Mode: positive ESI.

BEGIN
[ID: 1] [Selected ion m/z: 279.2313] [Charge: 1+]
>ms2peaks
81.0698 [100] (C6H9+)
67.0542 [92] (C5H7+)
95.0854 [88] (C7H11+)
279.2310 [82] (C18H31O2+ precursor)
93.0698 [29] (C7H9+)
109.1010 [28] (C8H13+)
79.0541 [23] (C6H7+)
121.1011 [21] (C9H13+)
69.0699 [20] (C5H9+)
55.0544 [16] (C4H7+)
END
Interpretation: Composition C18H31O2+; not identified further. Likely class: Fatty Acyls. Confidence 1.00. Retention 7.1 min.

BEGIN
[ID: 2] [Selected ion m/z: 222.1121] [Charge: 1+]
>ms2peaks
222.1120 [100] (C12H16NO3+ precursor)
119.0490 [49] (C8H7O+)
58.0653 [49] (C3H8N+)
135.0440 [39] (C8H7O2+ (C4H9NO lost))
178.1221 [35] (C11H16NO+ (CO2 lost))
163.0387 [21] (C9H7O3+ (C3H9N lost))
118.0410 [17] (C8H6O+•)
107.0489 [11] (C7H7O+)
59.0730 [8]
91.0636 [6]
END
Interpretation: Composition C12H16NO3+; not identified further. Confidence 1.00. Retention 7.1 min.

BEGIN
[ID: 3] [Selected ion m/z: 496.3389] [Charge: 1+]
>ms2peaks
184.0732 [100] (C5H15NO4P+)
86.0963 [31] (C5H12N+)
124.9997 [21] (C2H6O4P+)
60.0809 [6] (C3H10N+)
496.3389 [4] (C24H51NO7P+ precursor)
104.1068 [4]
71.0728 [3]
98.9839 [2]
END
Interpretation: LPC 16:0, C24H50NO7P, [M+H]+; lysophosphatidylcholine by its class-specific fragments. Retention 7.1 min.

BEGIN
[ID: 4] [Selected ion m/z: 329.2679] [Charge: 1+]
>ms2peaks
81.0697 [100] (C6H9+)
95.0854 [88] (C7H11+)
279.2311 [69] (C18H31O2+ (CH6O2 lost))
67.0542 [63] (C5H7+)
109.1010 [46] (C8H13+)
69.0698 [32] (C5H9+)
93.0699 [27] (C7H9+)
261.2210 [21] (C18H29O+ (CH8O3 lost))
55.0544 [21] (C4H7+)
79.0542 [19] (C6H7+)
END
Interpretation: Likely formula C19H36O4 ([M+H]+, ion C19H37O4+). Confidence 0.87. Retention 7.1 min.

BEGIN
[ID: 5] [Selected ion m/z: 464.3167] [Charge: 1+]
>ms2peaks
75.0262 [100] (C3H7S+)
464.3165 [31] (C27H46NO3S+ precursor)
92.0526 [30] (C3H10NS+)
446.3064 [18] (C27H44NO2S+ (H2O lost))
119.0854 [15] (C9H11+)
104.1069 [13] (C5H14NO+)
95.0854 [10] (C7H11+)
81.0697 [9] (C6H9+)
107.0854 [7] (C8H11+)
149.0960 [7] (C10H13O+)
END
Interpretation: Composition C27H46NO3S+; not identified further. Confidence 0.98. Retention 7.1 min.
Chance of each structure: 17% CSCCNC(=O)CCC(C)C1CCC2C3C(O)CC4CC(=O)CCC4(C)C3CCC12C as [M+H]+ (in silico); 5% CSCCNC(=O)CCC(C)C1CCC2C3C(O)C(O)C4CC(O)CCC4(C)C3CCC12C as [M+H-H2O]+; 78% not listed

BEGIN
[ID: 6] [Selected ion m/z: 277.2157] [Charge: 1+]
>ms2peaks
277.2156 [100] (C18H29O2+ precursor)
93.0698 [90] (C7H9+)
79.0541 [64] (C6H7+)
107.0855 [51] (C8H11+)
81.0698 [48] (C6H9+)
135.1167 [44] (C10H15+)
179.1427 [44] (C12H19O+ (C6H10O lost))
121.1010 [41] (C9H13+)
67.0542 [40] (C5H7+)
95.0854 [38] (C7H11+)
END
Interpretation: Composition C18H29O2+; not identified further. Confidence 1.00. Retention 7.0 min.

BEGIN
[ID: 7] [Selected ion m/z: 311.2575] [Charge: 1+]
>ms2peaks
81.0698 [100] (C6H9+)
95.0854 [87] (C7H11+)
67.0542 [78] (C5H7+)
109.1011 [44] (C8H13+)
279.2309 [32] (C18H31O2+ (CH4O lost))
93.0698 [30] (C7H9+)
69.0699 [26] (C5H9+)
121.1009 [23] (C9H13+)
123.1169 [22] (C9H15+)
107.0852 [21] (C8H11+)
END
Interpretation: Composition C19H35O3+; not identified further. Confidence 1.00. Retention 7.1 min.

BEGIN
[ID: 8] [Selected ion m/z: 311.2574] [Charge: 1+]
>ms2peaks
81.0698 [100] (C6H9+)
95.0853 [90] (C7H11+)
67.0542 [66] (C5H7+)
109.1011 [39] (C8H13+)
79.0541 [30] (C6H7+)
55.0543 [29] (C4H7+)
93.0695 [29] (C7H9+)
69.0699 [29] (C5H9+)
279.2306 [28] (C18H31O2+ (CH4O lost))
121.1015 [24] (C9H13+)
END
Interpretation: Composition C19H35O3+; not identified further. Likely class: Fatty Acyls. Confidence 1.00. Retention 7.1 min.

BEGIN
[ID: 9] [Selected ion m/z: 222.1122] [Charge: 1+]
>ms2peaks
222.1120 [100] (C12H16NO3+ precursor)
58.0653 [47] (C3H8N+)
119.0491 [43] (C8H7O+)
135.0438 [36] (C8H7O2+ (C4H9NO lost))
178.1222 [25] (C11H16NO+ (CO2 lost))
118.0411 [19] (C8H6O+•)
163.0384 [15] (C9H7O3+ (C3H9N lost))
107.0489 [9] (C7H7O+)
91.0662 [9]
59.0731 [6]
END
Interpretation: Composition C12H16NO3+; not identified further. Confidence 1.00. Retention 7.2 min.

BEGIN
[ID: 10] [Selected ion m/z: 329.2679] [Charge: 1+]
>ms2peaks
81.0698 [100] (C6H9+)
95.0854 [89] (C7H11+)
67.0542 [76] (C5H7+)
279.2312 [71] (C18H31O2+ (CH6O2 lost))
109.1009 [51] (C8H13+)
69.0699 [27] (C5H9+)
123.1165 [24] (C9H15+)
121.1013 [24] (C9H13+)
55.0544 [24] (C4H7+)
261.2212 [24] (C18H29O+ (CH8O3 lost))
END
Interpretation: Likely formula C19H36O4 ([M+H]+, ion C19H37O4+). Confidence 0.87. Retention 7.1 min.

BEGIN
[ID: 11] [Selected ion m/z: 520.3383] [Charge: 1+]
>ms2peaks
184.0732 [100] (C5H15NO4P+)
104.1068 [95] (C5H14NO+)
86.0962 [49] (C5H12N+)
520.3410 [34] (C26H51NO7P+ precursor)
124.9998 [30] (C2H6O4P+)
60.0809 [10] (C3H10N+)
384.7683 [5]
502.3235 [5]
71.0728 [4]
270.7180 [4]
END
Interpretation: Fragments are those of a lysophosphatidylcholine. Mass fits LPC 18:2, C26H50NO7P, as [M+H]+. Retention 7.1 min.

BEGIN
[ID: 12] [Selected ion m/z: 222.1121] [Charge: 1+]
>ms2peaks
222.1121 [100] (C12H16NO3+ precursor)
58.0653 [51] (C3H8N+)
119.0491 [51] (C8H7O+)
135.0438 [36] (C8H7O2+ (C4H9NO lost))
178.1226 [32] (C11H16NO+ (CO2 lost))
163.0390 [22] (C9H7O3+ (C3H9N lost))
118.0412 [16] (C8H6O+•)
107.0488 [13] (C7H7O+)
59.0731 [9]
111.9689 [5]
END
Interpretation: Composition C12H16NO3+; not identified further. Confidence 1.00. Retention 7.0 min.

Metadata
Organism or sample type: Mus musculus
Instrument: Q Exactive
This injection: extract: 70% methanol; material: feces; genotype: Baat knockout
Dataset: BAAT knockout mouse metabolome
